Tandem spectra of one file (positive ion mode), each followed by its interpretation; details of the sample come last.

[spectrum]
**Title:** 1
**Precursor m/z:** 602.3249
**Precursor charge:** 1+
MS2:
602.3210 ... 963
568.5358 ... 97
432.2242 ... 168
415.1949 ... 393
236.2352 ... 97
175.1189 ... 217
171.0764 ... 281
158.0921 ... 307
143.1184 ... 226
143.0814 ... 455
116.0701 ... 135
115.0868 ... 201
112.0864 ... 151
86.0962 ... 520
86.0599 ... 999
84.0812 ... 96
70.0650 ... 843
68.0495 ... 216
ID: Formula C33H40FN7O3 ([M+H]+), rings plus double bonds: 17. No structure assigned. Observed at 11.6 min. Energy setting: 50.
Peaks: 602.3210 C33H41FN7O3+ precursor; 415.1949 C27H26FNO2+•; 175.1189 C6H15N4O2+; 171.0764 C7H11N2O3+; 158.0921 C6H12N3O2+; 143.1184 C7H15N2O+; 143.0814 C6H11N2O2+; 116.0701 C5H10NO2+; 115.0868 C5H11N2O+; 112.0864 C5H10N3+; 86.0962 C5H12N+; 86.0599 C4H8NO+; 84.0812 C5H10N+; 70.0650 C4H8N+; 68.0495 C4H6N+

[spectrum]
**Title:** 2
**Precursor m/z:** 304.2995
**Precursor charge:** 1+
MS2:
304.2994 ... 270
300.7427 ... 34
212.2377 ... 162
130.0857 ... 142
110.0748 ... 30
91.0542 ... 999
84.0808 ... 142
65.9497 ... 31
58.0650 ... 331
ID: Composition C21H38N+; not identified further. Class: Benzene and substituted derivatives. Observed at 11.6 min. Energy setting: 50.
Peaks: 304.2994 C21H38N+ precursor; 212.2377 C14H30N+; 91.0542 C7H7+; 84.0808 C5H10N+; 58.0650 C3H8N+

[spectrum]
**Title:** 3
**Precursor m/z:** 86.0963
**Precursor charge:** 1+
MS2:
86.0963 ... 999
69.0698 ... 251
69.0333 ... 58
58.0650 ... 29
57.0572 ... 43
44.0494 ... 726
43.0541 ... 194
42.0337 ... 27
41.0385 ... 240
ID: Composition C5H12N+; not identified further. May be an in-source fragment. Observed at 11.6 min. Energy setting: 50.
Peaks: 86.0963 C5H12N+ precursor; 69.0698 C5H9+; 44.0494 C2H6N+; 43.0541 C3H7+; 41.0385 C3H5+

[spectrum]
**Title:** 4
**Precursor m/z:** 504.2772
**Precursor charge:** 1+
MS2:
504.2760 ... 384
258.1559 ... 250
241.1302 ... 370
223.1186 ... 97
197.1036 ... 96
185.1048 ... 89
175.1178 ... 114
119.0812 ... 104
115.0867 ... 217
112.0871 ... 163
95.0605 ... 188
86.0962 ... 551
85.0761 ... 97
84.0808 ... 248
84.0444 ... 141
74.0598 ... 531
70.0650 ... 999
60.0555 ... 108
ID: Composition C20H38N7O8+; not identified further. Class: Carboxylic acids and derivatives. Observed at 11.6 min. Energy setting: 50.
Peaks: 504.2760 C20H38N7O8+ precursor; 258.1559 C10H20N5O3+; 241.1302 C10H17N4O3+; 223.1186 C10H15N4O2+; 197.1036 C8H13N4O2+; 119.0812 C4H11N2O2+; 115.0867 C5H11N2O+; 112.0871 C5H10N3+; 95.0605 C5H7N2+; 86.0962 C5H12N+; 85.0761 C4H9N2+; 84.0808 C5H10N+; 84.0444 C4H6NO+; 74.0598 C3H8NO+; 70.0650 C4H8N+

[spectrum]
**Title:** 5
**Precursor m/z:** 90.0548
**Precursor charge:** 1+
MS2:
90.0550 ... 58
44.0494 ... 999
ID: Composition C3H8NO2+; not identified further. Class: Carboxylic acids and derivatives. May be an in-source fragment. Observed at 11.6 min. Energy setting: 50.
Peaks: 90.0550 C3H8NO2+ precursor; 44.0494 C2H6N+

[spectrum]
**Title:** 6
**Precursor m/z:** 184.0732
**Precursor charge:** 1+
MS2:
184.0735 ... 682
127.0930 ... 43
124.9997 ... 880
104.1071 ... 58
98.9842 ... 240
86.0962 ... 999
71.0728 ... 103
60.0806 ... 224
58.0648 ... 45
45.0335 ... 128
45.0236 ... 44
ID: Composition C5H15NO4P+; not identified further. Observed at 11.6 min. Energy setting: 50.
Peaks: 184.0735 C5H15NO4P+ precursor; 124.9997 C2H6O4P+; 104.1071 C5H14NO+; 98.9842 H4O4P+; 86.0962 C5H12N+; 60.0806 C3H10N+; 58.0648 C3H8N+; 45.0335 C2H5O+

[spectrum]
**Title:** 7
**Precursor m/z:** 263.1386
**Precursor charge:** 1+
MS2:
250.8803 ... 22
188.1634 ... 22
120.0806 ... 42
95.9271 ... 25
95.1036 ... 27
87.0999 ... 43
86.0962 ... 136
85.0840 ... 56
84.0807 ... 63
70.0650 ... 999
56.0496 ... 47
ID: Ion C14H19N2O3+, likely [M+H]+ of C14H18N2O3; structure open. Observed at 11.7 min. Energy setting: 50.
Ranked candidates for C14H18N2O3 [M+H]+: Prolylyphenylalanine, O=C(O)C(Cc1ccccc1)NC(=O)C1CCCN1: 0.16; other: 0.84
Peaks: 120.0806 C8H10N+; 86.0962 C5H12N+; 84.0807 C5H10N+; 70.0650 C4H8N+; 56.0496 C3H6N+

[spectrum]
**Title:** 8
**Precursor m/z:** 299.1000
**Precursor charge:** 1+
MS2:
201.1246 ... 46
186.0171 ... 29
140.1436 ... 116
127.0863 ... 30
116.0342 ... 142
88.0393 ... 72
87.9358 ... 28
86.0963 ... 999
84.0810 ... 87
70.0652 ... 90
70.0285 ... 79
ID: Ion C9H20N2O7P+, likely [M+H]+ of C9H19N2O7P; structure open. Class: Carboxylic acids and derivatives. Observed at 11.7 min. Energy setting: 50.
Ranked candidates for C9H19N2O7P [M+H]+: CCC(C)C(N)C(=O)NC(COP(=O)(O)O)C(=O)O (in silico): 0.19; CC(C)CC(N)C(=O)NC(COP(=O)(O)O)C(=O)O (in silico): 0.04; other: 0.77
Peaks: 140.1436 C9H18N+; 116.0342 C4H6NO3+; 88.0393 C3H6NO2+; 86.0963 C5H12N+; 84.0810 C5H10N+; 70.0652 C4H8N+; 70.0285 C3H4NO+

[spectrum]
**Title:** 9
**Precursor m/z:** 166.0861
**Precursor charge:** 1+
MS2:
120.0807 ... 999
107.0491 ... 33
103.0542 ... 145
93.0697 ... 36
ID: C9H11NO2, seen as [M+H]+. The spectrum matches Phenylalanine, NC(Cc1ccccc1)C(=O)O (MSI level 2). Observed at 11.7 min. Energy setting: 50.
Peaks: 120.0807 C8H10N+; 107.0491 C7H7O+; 103.0542 C8H7+; 93.0697 C7H9+

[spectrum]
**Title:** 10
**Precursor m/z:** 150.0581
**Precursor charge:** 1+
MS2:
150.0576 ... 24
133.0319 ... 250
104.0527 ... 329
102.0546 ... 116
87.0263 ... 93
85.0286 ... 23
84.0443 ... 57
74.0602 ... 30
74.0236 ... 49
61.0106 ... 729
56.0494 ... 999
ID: Methionine, C5H11NO2S, [M+H]+, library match (level 2). SMILES CSCCC(N)C(=O)O Isomers are not excluded. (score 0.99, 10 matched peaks). Observed at 11.7 min. Energy setting: 50.
Peaks: 150.0576 C5H12NO2S+ precursor; 133.0319 C5H9O2S+; 104.0527 C4H10NS+; 102.0546 C4H8NO2+; 87.0263 C4H7S+; 85.0286 C4H5O2+; 84.0443 C4H6NO+; 74.0602 C3H8NO+; 74.0236 C2H4NO2+; 61.0106 C2H5S+; 56.0494 C3H6N+

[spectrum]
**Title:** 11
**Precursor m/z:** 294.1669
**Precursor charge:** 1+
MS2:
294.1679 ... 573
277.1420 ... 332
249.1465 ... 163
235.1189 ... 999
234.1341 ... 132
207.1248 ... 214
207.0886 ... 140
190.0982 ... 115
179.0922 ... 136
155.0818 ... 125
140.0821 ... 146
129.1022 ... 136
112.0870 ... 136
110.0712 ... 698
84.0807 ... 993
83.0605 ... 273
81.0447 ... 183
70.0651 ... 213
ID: Ion C12H20N7O2+, likely [M+H]+ of C12H19N7O2; structure open. Class: Carboxylic acids and derivatives. Observed at 11.7 min. Energy setting: 50.
Peaks: 294.1679 C12H20N7O2+ precursor; 249.1465 C11H17N6O+; 235.1189 C11H15N4O2+; 234.1341 C11H16N5O+; 207.1248 C10H15N4O+; 190.0982 C10H12N3O+; 179.0922 C8H11N4O+; 155.0818 C7H11N2O2+; 140.0821 C6H10N3O+; 129.1022 C6H13N2O+; 112.0870 C5H10N3+; 110.0712 C5H8N3+; 84.0807 C5H10N+; 83.0605 C4H7N2+; 81.0447 C4H5N2+; 70.0651 C4H8N+

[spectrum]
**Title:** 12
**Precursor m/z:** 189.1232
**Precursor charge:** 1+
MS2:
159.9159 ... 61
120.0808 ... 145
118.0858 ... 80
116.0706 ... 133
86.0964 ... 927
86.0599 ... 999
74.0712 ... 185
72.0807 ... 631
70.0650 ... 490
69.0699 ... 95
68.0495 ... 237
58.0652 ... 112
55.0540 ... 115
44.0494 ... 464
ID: Ion C8H17N2O3+, likely [M+H]+ of C8H16N2O3; structure open. Observed at 11.7 min. Energy setting: 50.
Peaks: 118.0858 C5H12NO2+; 116.0706 C5H10NO2+; 86.0964 C5H12N+; 86.0599 C4H8NO+; 72.0807 C4H10N+; 70.0650 C4H8N+; 69.0699 C5H9+; 68.0495 C4H6N+; 58.0652 C3H8N+; 55.0540 C4H7+; 44.0494 C2H6N+

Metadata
Sample origin: Escherichia coli
Acquired on: Thermo Orbitrap Exploris 240
Time: 0 h
Strain: clinical isolate
Material: culture supernatant
Dose: 4x MIC
Dataset: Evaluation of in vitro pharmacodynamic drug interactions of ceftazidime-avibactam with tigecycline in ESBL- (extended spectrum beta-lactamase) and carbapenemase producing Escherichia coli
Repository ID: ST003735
